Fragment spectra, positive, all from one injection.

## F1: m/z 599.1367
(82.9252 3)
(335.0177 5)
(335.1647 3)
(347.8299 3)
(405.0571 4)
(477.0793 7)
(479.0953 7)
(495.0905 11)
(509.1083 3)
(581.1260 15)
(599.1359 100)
C27H28NaO14+; most likely C27H28O14 as [M+Na]+. No structure assigned. Observed at 4.2 min.
Possible structures for C27H28O14 [M+Na]+ (probability): CC1OC(c2c(O)c(C3=CC(O)C(O)C(CO)O3)c3oc(-c4ccc(O)c(O)c4)cc(=O)c3c2O)C(O)C(O)C1O (in silico) (0.09); CC1OC(c2c(O)c(C3OC(C)C(O)C(O)C3O)c(O)c3c(=O)cc(-c4ccc(O)c(O)c4)oc23)C(O)C(O)C1=O (in silico) (0.03); CC1OC(c2c(O)c(C3OC(CO)C(O)C(O)C3=O)c3oc(-c4ccc(O)cc4)cc(=O)c3c2O)C(O)C(O)C1O (in silico) (0.03); something else (0.85)
Annotated peaks: 335.1647 C22H23O3+; 405.0571 C20H14NaO8+; 477.0793 C23H18NaO10+; 581.1260 C27H26NaO13+; 599.1359 C27H28NaO14+ precursor

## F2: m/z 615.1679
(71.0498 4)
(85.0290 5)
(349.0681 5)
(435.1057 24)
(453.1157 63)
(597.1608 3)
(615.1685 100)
C28H32NaO14+; most likely C28H32O14 as [M+Na]+. No structure assigned. Class: Flavonoids. Observed at 4.7 min.
Annotated peaks: 71.0498 C4H7O+; 85.0290 C4H5O2+; 349.0681 C18H14NaO6+; 435.1057 C22H20NaO8+; 453.1157 C22H22NaO9+; 597.1608 C28H30NaO13+; 615.1685 C28H32NaO14+ precursor

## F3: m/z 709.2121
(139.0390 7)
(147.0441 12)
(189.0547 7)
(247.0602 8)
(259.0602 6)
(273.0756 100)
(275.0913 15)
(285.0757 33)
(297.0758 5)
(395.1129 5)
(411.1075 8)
C36H37O15+; most likely C36H36O15 as [M+H]+. No structure assigned. Class: Flavonoids. Observed at 4.7 min.
Possible structures for C36H36O15 [M+H]+ (probability): OCC1OC(Oc2cc(O)cc3c2C(c2c(O)cc(O)c4c2OC(c2ccc(O)c(O)c2)CC4)CC(c2ccc(O)c(O)c2)O3)C(O)C(O)C1O (in silico) (0.12); something else (0.88)
Annotated peaks: 139.0390 C7H7O3+; 147.0441 C9H7O2+; 189.0547 C11H9O3+; 247.0602 C13H11O5+; 259.0602 C14H11O5+; 273.0756 C15H13O5+; 275.0913 C15H15O5+; 285.0757 C16H13O5+; 297.0758 C17H13O5+; 395.1129 C22H19O7+; 411.1075 C22H19O8+

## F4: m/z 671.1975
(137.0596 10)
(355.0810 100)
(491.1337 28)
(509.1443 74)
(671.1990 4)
The ion is C33H35O15+. Observed at 4.7 min.
Annotated peaks: 137.0596 C8H9O2+; 355.0810 C19H15O7+; 491.1337 C27H23O9+; 509.1443 C27H25O10+; 671.1990 C33H35O15+ precursor

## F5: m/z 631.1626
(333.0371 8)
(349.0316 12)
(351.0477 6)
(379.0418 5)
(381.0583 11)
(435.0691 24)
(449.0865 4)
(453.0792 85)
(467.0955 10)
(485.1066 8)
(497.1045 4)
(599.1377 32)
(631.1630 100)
C28H32NaO15+; most likely C28H32O15 as [M+Na]+. No structure assigned. Observed at 5.0 min.
Annotated peaks: 333.0371 C17H10NaO6+; 349.0316 C17H10NaO7+; 351.0477 C17H12NaO7+; 379.0418 C18H12NaO8+; 381.0583 C18H14NaO8+; 435.0691 C21H16NaO9+; 449.0865 C22H18NaO9+; 453.0792 C21H18NaO10+; 467.0955 C22H20NaO10+; 485.1066 C22H22NaO11+; 497.1045 C23H22NaO11+; 599.1377 C27H28NaO14+; 631.1630 C28H32NaO15+ precursor

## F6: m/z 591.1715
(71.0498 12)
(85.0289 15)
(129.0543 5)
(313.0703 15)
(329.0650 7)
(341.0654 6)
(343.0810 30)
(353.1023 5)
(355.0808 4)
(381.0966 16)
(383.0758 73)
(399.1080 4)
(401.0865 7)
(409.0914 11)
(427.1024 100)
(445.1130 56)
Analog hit: a known compound | CC1OC(c2c(O)cc3oc(-c4ccc(O)cc4)cc(=O)c3c2O)C(OC2OC(C)C(O)C(O)C2O)C(O)C1=O | [M+H]+ | delta +30.0106 | +CH2O. So [M+H]+ of C28H30O14. Treat the relationship as a lead only. Observed at 5.1 min.
Annotated peaks: 71.0498 C4H7O+; 85.0289 C4H5O2+; 129.0543 C6H9O3+; 313.0703 C17H13O6+; 329.0650 C17H13O7+; 341.0654 C18H13O7+; 343.0810 C18H15O7+; 353.1023 C20H17O6+; 355.0808 C19H15O7+; 381.0966 C21H17O7+; 383.0758 C20H15O8+; 399.1080 C21H19O8+; 401.0865 C20H17O9+; 409.0914 C22H17O8+; 427.1024 C22H19O9+; 445.1130 C22H21O10+

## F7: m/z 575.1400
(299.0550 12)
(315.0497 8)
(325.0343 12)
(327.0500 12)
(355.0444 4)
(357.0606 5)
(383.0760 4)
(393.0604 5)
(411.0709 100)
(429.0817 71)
C27H27O14+; most likely C27H26O14 as [M+H]+. No structure assigned. Class: Flavonoids. Observed at 5.2 min.
Annotated peaks: 299.0550 C16H11O6+; 315.0497 C16H11O7+; 325.0343 C17H9O7+; 327.0500 C17H11O7+; 355.0444 C18H11O8+; 357.0606 C18H13O8+; 383.0760 C20H15O8+; 393.0604 C21H13O8+; 411.0709 C21H15O9+; 429.0817 C21H17O10+

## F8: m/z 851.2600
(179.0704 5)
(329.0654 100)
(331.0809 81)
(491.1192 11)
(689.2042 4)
C39H47O21+; most likely C39H46O21 as [M+H]+. No structure assigned. Class: Flavonoids. Observed at 4.5 min.
Annotated peaks: 179.0704 C10H11O3+; 329.0654 C17H13O7+; 331.0809 C17H15O7+; 491.1192 C23H23O12+

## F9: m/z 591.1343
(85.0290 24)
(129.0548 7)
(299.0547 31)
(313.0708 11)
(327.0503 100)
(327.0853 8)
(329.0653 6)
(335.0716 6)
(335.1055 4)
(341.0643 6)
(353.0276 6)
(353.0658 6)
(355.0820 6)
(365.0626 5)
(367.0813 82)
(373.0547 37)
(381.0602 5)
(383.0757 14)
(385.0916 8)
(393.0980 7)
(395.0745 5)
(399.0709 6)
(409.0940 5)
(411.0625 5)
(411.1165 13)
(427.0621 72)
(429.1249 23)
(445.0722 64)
C27H27O15+; most likely C27H26O15 as [M+H]+. No structure assigned. Observed at 5.0 min.
Annotated peaks: 85.0290 C4H5O2+; 129.0548 C6H9O3+; 299.0547 C16H11O6+; 313.0708 C17H13O6+; 327.0503 C17H11O7+; 327.0853 C18H15O6+; 329.0653 C17H13O7+; 335.1055 C24H15O2+; 341.0643 C18H13O7+; 353.0658 C19H13O7+; 355.0820 C19H15O7+; 367.0813 C20H15O7+; 373.0547 C18H13O9+; 381.0602 C20H13O8+; 383.0757 C20H15O8+; 385.0916 C20H17O8+; 393.0980 C22H17O7+; 395.0745 C21H15O8+; 399.0709 C20H15O9+; 409.0940 C22H17O8+

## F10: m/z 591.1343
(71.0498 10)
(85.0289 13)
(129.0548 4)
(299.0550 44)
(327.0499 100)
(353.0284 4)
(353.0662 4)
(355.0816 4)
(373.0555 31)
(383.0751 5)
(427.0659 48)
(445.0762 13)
C27H27O15+; most likely C27H26O15 as [M+H]+. No structure assigned. Observed at 4.7 min.
Annotated peaks: 71.0498 C4H7O+; 85.0289 C4H5O2+; 129.0548 C6H9O3+; 299.0550 C16H11O6+; 327.0499 C17H11O7+; 353.0662 C19H13O7+; 355.0816 C19H15O7+; 373.0555 C18H13O9+; 383.0751 C20H15O8+; 427.0659 C21H15O10+; 445.0762 C21H17O11+

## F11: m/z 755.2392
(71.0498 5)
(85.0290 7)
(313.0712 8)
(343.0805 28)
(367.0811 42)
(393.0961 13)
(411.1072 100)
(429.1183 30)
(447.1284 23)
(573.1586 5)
C34H43O19+; most likely C34H42O19 as [M+H]+. No structure assigned. Observed at 4.4 min.
Annotated peaks: 71.0498 C4H7O+; 85.0290 C4H5O2+; 313.0712 C17H13O6+; 343.0805 C18H15O7+; 367.0811 C20H15O7+; 393.0961 C22H17O7+; 411.1072 C22H19O8+; 429.1183 C22H21O9+; 447.1284 C22H23O10+; 573.1586 C28H29O13+

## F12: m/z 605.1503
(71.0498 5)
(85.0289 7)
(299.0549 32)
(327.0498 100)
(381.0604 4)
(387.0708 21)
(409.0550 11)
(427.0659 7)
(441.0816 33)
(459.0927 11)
C28H29O15+; most likely C28H28O15 as [M+H]+. No structure assigned. Class: Naphthacenes. Observed at 5.1 min.
Possible structures for C28H28O15 [M+H]+ (probability): 8-demethyl-8-rhamnosyl-tetracenomycin C, COC(=O)c1c(OC2OC(C)C(O)C(O)C2O)cc2cc3c(c(O)c2c1C)C(=O)C1(O)C(=O)C=C(OC)C(O)C1(O)C3=O (0.44); something else (0.56)
Annotated peaks: 71.0498 C4H7O+; 85.0289 C4H5O2+; 299.0549 C16H11O6+; 327.0498 C17H11O7+; 381.0604 C20H13O8+; 387.0708 C19H15O9+; 409.0550 C21H13O9+; 427.0659 C21H15O10+; 441.0816 C22H17O10+; 459.0927 C22H19O11+

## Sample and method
Species: Schizachyrium scoparium
MS platform: Orbitrap Fusion
Study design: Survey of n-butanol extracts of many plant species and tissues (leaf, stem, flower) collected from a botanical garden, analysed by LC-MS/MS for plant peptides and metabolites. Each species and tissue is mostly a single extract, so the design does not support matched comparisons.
Material: leaf
Setting: botanical garden, adult live plants
Title: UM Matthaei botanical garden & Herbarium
Tags: Plant peptides
